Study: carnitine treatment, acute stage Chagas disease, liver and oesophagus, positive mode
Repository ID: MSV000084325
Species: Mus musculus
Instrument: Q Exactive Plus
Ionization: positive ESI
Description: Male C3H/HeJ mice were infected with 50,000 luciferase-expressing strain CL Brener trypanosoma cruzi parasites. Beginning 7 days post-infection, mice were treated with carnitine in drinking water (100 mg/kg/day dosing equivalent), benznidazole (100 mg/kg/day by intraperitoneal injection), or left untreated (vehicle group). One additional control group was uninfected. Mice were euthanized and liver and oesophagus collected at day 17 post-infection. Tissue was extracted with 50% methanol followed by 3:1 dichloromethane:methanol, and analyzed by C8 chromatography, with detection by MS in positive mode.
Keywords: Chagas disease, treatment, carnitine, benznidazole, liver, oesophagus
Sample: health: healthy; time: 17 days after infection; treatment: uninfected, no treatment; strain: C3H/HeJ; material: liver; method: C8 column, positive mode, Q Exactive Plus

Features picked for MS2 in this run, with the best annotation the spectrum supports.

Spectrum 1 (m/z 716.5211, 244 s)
LARGE (30-100%): [67.0548 [C5H7+],81.0703 [C6H9+],95.0858 [C7H11+],575.5021 [C37H67O4+],576.5059]
MEDIUM (5-30%): [55.0550 [C4H7+],57.0706 [C4H9+],69.0704 [C5H9+],71.0861 [C5H11+],79.0547 [C6H7+],83.0859 [C6H11+],85.1015 [C6H13+],91.0545 [C7H7+],93.0702 [C7H9+],97.1013 [C7H13+],109.1013 [C8H13+],123.1164 [C9H15+],184.0730 [C5H15NO4P+],577.5128]
SMALL (0-5%): [107.0857 [C8H11+],121.1012 [C9H13+],306.2795 [C20H36NO+]]
Which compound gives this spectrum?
The ion is C39H75NO8P+. Likely class: Glycerophospholipids.

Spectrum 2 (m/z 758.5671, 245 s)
LARGE (30-100%): [184.0731 [C5H15NO4P+]]
MEDIUM (5-30%): [60.0814 [C3H10N+],86.0968 [C5H12N+],124.9998 [C2H6O4P+]]
SMALL (0-5%): [71.0735,98.9844,185.0768]
What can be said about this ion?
phosphatidylcholine; PC 34:2; C42H80NO8P; [M+H]+. Only the total of carbons and double bonds is known.

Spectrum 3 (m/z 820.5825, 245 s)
LARGE (30-100%): [86.0968 [C5H12N+],184.0731 [C5H15NO4P+]]
MEDIUM (5-30%): [60.0814 [C3H10N+],124.9998 [C2H6O4P+]]
SMALL (0-5%): [67.0548,71.0735,91.0545,98.9844,104.1072,185.0768,677.5466,678.5524]
Best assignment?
The ion is C47H83NO8P+.

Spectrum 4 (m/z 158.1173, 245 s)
LARGE (30-100%): [56.0502 [C3H6N+],86.0968 [C5H12N+ (loss of C3H4O2)],112.1122 [C7H14N+ (loss of CH2O2)],158.1172 [C8H16NO2+ precursor]]
MEDIUM (5-30%): [69.0704 [C5H9+ (loss of C3H7NO2)],70.0657 [C4H8N+ (loss of C4H8O2)],72.0813 [C4H10N+ (loss of C4H6O2)],84.0448 [C4H6NO+ (loss of C4H10O)],84.0811 [C5H10N+ (loss of C3H6O2)],98.0604 [C5H8NO+ (loss of C3H8O)],102.0551 [C4H8NO2+ (loss of C4H8)],112.0759 [C6H10NO+ (loss of C2H6O)],113.1155,114.0913 [C6H12NO+ (loss of C2H4O)],116.0705 [C5H10NO2+ (loss of C3H6)],120.0556,130.1224 [C7H16NO+ (loss of CO)],138.0661]
SMALL (0-5%): [55.0549,66.0345,118.0402,118.0863]
Identity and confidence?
C8H16NO2+; most likely C8H15NO2 as [M+H]+. No structure assigned.
Chance of each structure for C8H15NO2 [M+H]+: 2-(ethenylamino)-4-methylpentanoic acid, C=CNC(CC(C)C)C(=O)O: 0.12; 2-methyl-4-(2-methylpropyl)-1,3-oxazolidin-5-one, CC(C)CC1NC(C)OC1=O: 0.04; none of these: 0.84

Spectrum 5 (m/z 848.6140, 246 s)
LARGE (30-100%): [86.0968 [C5H12N+],184.0732 [C5H15NO4P+]]
MEDIUM (5-30%): [124.9997 [C2H6O4P+],185.0766]
SMALL (0-5%): [60.0814 [C3H10N+],71.0734,98.9844,104.1071]
What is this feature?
The ion is C49H87NO8P+. Likely class: Glycerophospholipids.

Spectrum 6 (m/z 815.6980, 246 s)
LARGE (30-100%): [184.0731 [C5H15NO4P+]]
MEDIUM (5-30%): [60.0814 [C3H10N+],86.0968 [C5H12N+],124.9998 [C2H6O4P+],185.0767]
SMALL (0-5%): [71.0735,87.1000,98.9844,104.1072,186.0776]
What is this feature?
SM 42:1;O2, C47H95N2O6P, [M+H]+; sphingomyelin by its class-specific fragments.

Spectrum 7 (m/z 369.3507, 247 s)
LARGE (30-100%): [67.0548 [C5H7+],69.0704 [C5H9+],79.0547 [C6H7+],81.0704 [C6H9+],83.0859 [C6H11+],93.0702 [C7H9+],95.0858 [C7H11+],105.0701 [C8H9+],107.0857 [C8H11+],109.1013 [C8H13+],119.0853 [C9H11+],133.1010 [C10H13+],135.1166 [C10H15+],147.1166 [C11H15+],161.1322 [C12H17+],369.3509 [C27H45+ precursor]]
MEDIUM (5-30%): [55.0550 [C4H7+],57.0706 [C4H9+],71.0861 [C5H11+],91.0544 [C7H7+],121.1014 [C9H13+],149.1324 [C11H17+]]
Annotation?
The ion is C27H45+. Likely class: Steroids and steroid derivatives.

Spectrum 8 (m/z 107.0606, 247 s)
LARGE (30-100%): [60.0450,66.0344 [C4H4N+ (loss of C2H3N)],80.0499 [C5H6N+ (loss of HCN)],105.0703,107.0605 [C6H7N2+ precursor]]
MEDIUM (5-30%): [64.0189 [C4H2N+ (loss of C2H5N)],67.0550 [C5H7+ (loss of CN2)],67.9108,68.0503 [C4H6N+ (loss of C2HN)],79.0546,88.0401,96.0445,105.1108]
Annotation?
The ion is C6H7N2+. May be an in-source fragment.

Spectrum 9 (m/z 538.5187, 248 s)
LARGE (30-100%): [264.2679 [C18H34N+]]
MEDIUM (5-30%): [82.0656 [C5H8N+],252.2679 [C17H34N+],265.2712,282.2783 [C18H36NO+],520.5081 [C34H66NO2+ (loss of H2O)]]
SMALL (0-5%): [56.0501 [C3H6N+],57.0705,67.0549 [C5H7+],69.0704,79.0547 [C6H7+],81.0704 [C6H9+],93.0701 [C7H9+],95.0856,96.0812 [C6H10N+],256.2635,502.4975,521.5112]
Which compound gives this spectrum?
Fragments are those of a ceramide. Mass fits Cer 18:1;O2/16:0, C34H67NO3, as [M+H]+.

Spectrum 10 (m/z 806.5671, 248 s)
LARGE (30-100%): [86.0968 [C5H12N+],184.0732 [C5H15NO4P+]]
MEDIUM (5-30%): [60.0814 [C3H10N+],124.9998 [C2H6O4P+]]
SMALL (0-5%): [71.0735,98.9844,104.1072,185.0767]
What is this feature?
[M+H]+ of PC 38:6, C46H80NO8P (rule-based lipid annotation).

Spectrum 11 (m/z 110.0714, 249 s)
LARGE (30-100%): [110.0714 [C5H8N3+ precursor]]
MEDIUM (5-30%): [55.0550 [C4H7+ (loss of CHN3)],67.0548,68.0501 [C4H6N+ (loss of CH2N2)],69.0453 [C3H5N2+ (loss of C2H3N)],70.0657 [C4H8N+ (loss of CN2)],82.0655,83.0608 [C4H7N2+ (loss of HCN)],88.0046,97.0097]
SMALL (0-5%): [56.0502 [C3H6N+ (loss of C2H2N2)],65.0392,80.0499,81.0451 [C4H5N2+ (loss of CH3N)],81.0703,82.0528,83.0495,87.0040,93.0451 [C5H5N2+ (loss of NH3)],93.0702,108.0560,108.0682]
Best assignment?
The ion is C5H8N3+.

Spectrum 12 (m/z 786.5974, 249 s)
LARGE (30-100%): [184.0731 [C5H15NO4P+]]
MEDIUM (5-30%): [60.0814 [C3H10N+],86.0968 [C5H12N+],124.9998 [C2H6O4P+],185.0767]
SMALL (0-5%): [71.0735,87.1001,98.9844]
Which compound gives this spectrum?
phosphatidylcholine; PC 36:2; C44H84NO8P; [M+H]+.
